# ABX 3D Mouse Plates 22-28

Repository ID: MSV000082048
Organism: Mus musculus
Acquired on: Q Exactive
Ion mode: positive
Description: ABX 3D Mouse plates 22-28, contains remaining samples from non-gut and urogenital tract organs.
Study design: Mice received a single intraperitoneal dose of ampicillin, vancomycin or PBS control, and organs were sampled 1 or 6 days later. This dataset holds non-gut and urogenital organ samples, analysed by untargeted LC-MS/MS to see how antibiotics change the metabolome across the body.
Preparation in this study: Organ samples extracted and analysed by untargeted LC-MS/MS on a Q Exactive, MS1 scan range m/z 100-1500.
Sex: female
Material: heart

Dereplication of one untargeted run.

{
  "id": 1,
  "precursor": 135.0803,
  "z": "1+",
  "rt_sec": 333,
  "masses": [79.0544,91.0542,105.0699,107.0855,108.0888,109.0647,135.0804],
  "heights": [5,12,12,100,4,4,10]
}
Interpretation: Composition C9H11O+; not identified further. Likely class: Benzene and substituted derivatives. Confidence 1.00.
Fragment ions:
  79.0544: C6H7+ (C3H4O lost)
  91.0542: C7H7+ (C2H4O lost)
  105.0699: C8H9+ (CH2O lost)
  107.0855: C8H11+ (CO lost)
  135.0804: C9H11O+ (precursor)

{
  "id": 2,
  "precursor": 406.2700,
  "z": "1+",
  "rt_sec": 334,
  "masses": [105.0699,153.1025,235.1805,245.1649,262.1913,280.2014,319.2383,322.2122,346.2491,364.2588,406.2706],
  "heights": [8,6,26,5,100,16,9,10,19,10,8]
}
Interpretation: Composition C22H36N3O4+; not identified further. Confidence 0.99.
Fragment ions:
  105.0699: C8H9+
  153.1025: C8H13N2O+
  235.1805: C14H23N2O+
  245.1649: C15H21N2O+
  262.1913: C15H24N3O+
  280.2014: C15H26N3O2+
  319.2383: C19H31N2O2+ (C3H5NO2 lost)
  322.2122: C17H28N3O3+ (C5H8O lost)
  346.2491: C20H32N3O2+ (C2H4O2 lost)
  364.2588: C20H34N3O3+ (C2H2O lost)
  406.2706: C22H36N3O4+ (precursor)

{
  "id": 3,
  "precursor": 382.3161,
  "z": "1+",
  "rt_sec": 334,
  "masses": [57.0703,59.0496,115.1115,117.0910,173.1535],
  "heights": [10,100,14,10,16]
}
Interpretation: C19H44NO6+; most likely C19H40O6 as [M+NH4]+. No structure assigned. Likely class: Organooxygen compounds. Confidence 0.98.
Fragment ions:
  57.0703: C4H9+
  59.0496: C3H7O+
  115.1115: C7H15O+
  117.0910: C6H13O2+
  173.1535: C10H21O2+
Structure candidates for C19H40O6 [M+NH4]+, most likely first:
  5,8,11,14-tetramethyl-4,7,10,13,16-pentaoxaicosan-2-ol, CCCCOCC(C)OCC(C)OCC(C)OCC(C)OCC(C)O: 21%
  CCCCOC(C)COC(C)COC(C)COC(C)COC(C)CO: 10%
  CC(C)COC(C)COC(C)COC(C)COC(C)COC(C)CO: 6%
  something else: 63%

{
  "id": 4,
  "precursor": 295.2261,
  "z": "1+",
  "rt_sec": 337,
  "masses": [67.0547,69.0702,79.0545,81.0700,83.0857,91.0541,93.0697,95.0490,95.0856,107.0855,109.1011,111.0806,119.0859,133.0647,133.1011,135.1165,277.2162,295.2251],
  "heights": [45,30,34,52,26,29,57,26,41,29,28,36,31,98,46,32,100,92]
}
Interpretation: [M+H]+ of C18H30O3. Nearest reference: FA 18:3;O; the fit is partial. Belongs to fatty acid.
Fragment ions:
  67.0547: C5H7+
  69.0702: C5H9+
  79.0545: C6H7+
  81.0700: C6H9+
  83.0857: C6H11+
  91.0541: C7H7+
  93.0697: C7H9+
  95.0490: C6H7O+
  95.0856: C7H11+
  107.0855: C8H11+
  109.1011: C8H13+
  119.0859: C9H11+
  133.1011: C10H13+
  135.1165: C10H15+
  277.2162: C18H29O2+ (H2O lost)
  295.2251: C18H31O3+ (precursor)

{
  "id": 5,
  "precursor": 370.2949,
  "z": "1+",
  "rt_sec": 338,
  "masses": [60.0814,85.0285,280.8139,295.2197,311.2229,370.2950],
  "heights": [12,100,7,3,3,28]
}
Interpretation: [M+H]+ of CAR 14:1, C21H39NO4 (rule-based lipid annotation).
Fragment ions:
  60.0814: C3H10N+
  85.0285: C4H5O2+
  370.2950: C21H40NO4+ (precursor)

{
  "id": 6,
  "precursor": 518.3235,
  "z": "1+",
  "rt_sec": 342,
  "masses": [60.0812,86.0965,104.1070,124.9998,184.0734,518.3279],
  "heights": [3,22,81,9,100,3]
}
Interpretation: Lipid: LPC 18:3 (C26H48NO7P, [M+H]+).
Fragment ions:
  86.0965: C5H12N+
  104.1070: C5H14NO+
  124.9998: C2H6O4P+
  184.0734: C5H15NO4P+
  518.3279: C26H49NO7P+ (precursor)

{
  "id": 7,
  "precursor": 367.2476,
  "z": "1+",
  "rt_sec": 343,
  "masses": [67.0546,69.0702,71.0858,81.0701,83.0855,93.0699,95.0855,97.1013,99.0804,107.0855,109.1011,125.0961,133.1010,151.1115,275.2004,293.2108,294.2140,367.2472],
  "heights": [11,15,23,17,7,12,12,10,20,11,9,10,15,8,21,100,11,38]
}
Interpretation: Composition C21H35O5+; not identified further. Confidence 0.96.
Fragment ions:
  67.0546: C5H7+
  69.0702: C5H9+
  71.0858: C5H11+
  81.0701: C6H9+
  83.0855: C6H11+
  93.0699: C7H9+
  95.0855: C7H11+
  97.1013: C7H13+
  99.0804: C6H11O+
  107.0855: C8H11+
  109.1011: C8H13+
  125.0961: C8H13O+
  133.1010: C10H13+
  151.1115: C10H15O+
  275.2004: C18H27O2+ (C3H8O3 lost)
  293.2108: C18H29O3+ (C3H6O2 lost)
  367.2472: C21H35O5+ (precursor)

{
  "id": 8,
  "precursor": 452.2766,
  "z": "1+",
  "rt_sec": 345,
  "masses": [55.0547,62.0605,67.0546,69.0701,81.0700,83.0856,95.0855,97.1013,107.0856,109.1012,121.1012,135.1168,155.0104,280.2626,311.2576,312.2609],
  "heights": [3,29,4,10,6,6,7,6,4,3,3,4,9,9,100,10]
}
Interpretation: [M+H]+ of LPE 16:1, C21H42NO7P (rule-based lipid annotation).
Fragment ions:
  62.0605: C2H8NO+
  69.0701: C5H9+
  81.0700: C6H9+
  83.0856: C6H11+
  95.0855: C7H11+
  97.1013: C7H13+
  135.1168: C10H15+
  155.0104: C3H8O5P+
  280.2626: C18H34NO+
  311.2576: C19H35O3+
